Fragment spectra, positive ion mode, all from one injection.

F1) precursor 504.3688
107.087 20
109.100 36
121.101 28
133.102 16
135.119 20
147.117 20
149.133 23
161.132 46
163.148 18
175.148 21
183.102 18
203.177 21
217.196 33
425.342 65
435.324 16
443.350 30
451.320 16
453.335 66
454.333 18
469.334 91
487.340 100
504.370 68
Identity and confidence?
Likely formula C30H46O5 ([M+NH4]+, ion C30H50NO5+). (p = 0.93). RT = 10.0 min.
Annotated peaks: m/z 504.370 C30H50NO5+ (precursor) | m/z 487.340 C30H47O5+ (NH3 lost) | m/z 469.334 C30H45O4+ (H2O + NH3 lost) | m/z 454.333 C29H44NO3+ (CH6O2 lost) | m/z 451.320 C30H43O3+ (2 H2O + NH3 lost) | m/z 443.350 C29H47O3+ (CH3NO2 lost) | m/z 425.342 C29H45O2+ (CH5NO3 lost) | m/z 217.196 C16H25+ | m/z 203.177 C15H23+ | m/z 183.102 C10H15O3+ | m/z 175.148 C13H19+ | m/z 163.148 C12H19+ | m/z 161.132 C12H17+ | m/z 149.133 C11H17+ | m/z 147.117 C11H15+ | m/z 109.100 C8H13+

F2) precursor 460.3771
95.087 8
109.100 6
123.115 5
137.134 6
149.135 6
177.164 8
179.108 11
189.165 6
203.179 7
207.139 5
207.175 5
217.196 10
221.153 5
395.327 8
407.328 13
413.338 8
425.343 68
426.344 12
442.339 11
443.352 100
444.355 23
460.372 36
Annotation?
Ion formula C29H50NO3+; adduct and structure open. (p = 1.00). RT = 10.0 min.
Annotated peaks: m/z 460.372 C29H50NO3+ (precursor) | m/z 443.352 C29H47O3+ (NH3 lost) | m/z 425.343 C29H45O2+ (H2O + NH3 lost) | m/z 413.338 C28H45O2+ (CH5NO lost) | m/z 407.328 C29H43O+ (2 H2O + NH3 lost) | m/z 395.327 C28H43O+ (CH7NO2 lost) | m/z 221.153 C14H21O2+ | m/z 217.196 C16H25+ | m/z 207.175 C14H23O+ | m/z 207.139 C13H19O2+ | m/z 203.179 C15H23+ | m/z 189.165 C14H21+ | m/z 179.108 C11H15O2+ | m/z 177.164 C13H21+ | m/z 123.115 C9H15+ | m/z 109.100 C8H13+ | m/z 95.087 C7H11+

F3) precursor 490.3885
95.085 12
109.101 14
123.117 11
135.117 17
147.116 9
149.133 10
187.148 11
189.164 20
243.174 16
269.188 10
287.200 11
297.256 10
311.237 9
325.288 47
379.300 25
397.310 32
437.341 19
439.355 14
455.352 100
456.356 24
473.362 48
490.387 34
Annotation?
Likely formula C30H48O4 ([M+NH4]+, ion C30H52NO4+). (p = 0.97). RT = 10.0 min.
Annotated peaks: m/z 490.387 C30H52NO4+ (precursor) | m/z 473.362 C30H49O4+ (NH3 lost) | m/z 455.352 C30H47O3+ (H2O + NH3 lost) | m/z 437.341 C30H45O2+ (2 H2O + NH3 lost) | m/z 397.310 C27H41O2+ (C3H11NO2 lost) | m/z 379.300 C27H39O+ | m/z 325.288 C24H37+ | m/z 297.256 C22H33+ | m/z 287.200 C19H27O2+ | m/z 269.188 C19H25O+ | m/z 243.174 C17H23O+ | m/z 189.164 C14H21+ | m/z 187.148 C14H19+ | m/z 149.133 C11H17+ | m/z 147.116 C11H15+ | m/z 135.117 C10H15+ | m/z 123.117 C9H15+ | m/z 109.101 C8H13+ | m/z 95.085 C7H11+

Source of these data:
Species: Euphorbia cyparissias
Acquired on: Maxis II q-TOF
Preparation in this study: Plant extracts analysed on a Maxis II q-TOF with MS2 acquisition; solvent blanks and pooled QC injections interspersed.
Data set: Various plant parts
Repository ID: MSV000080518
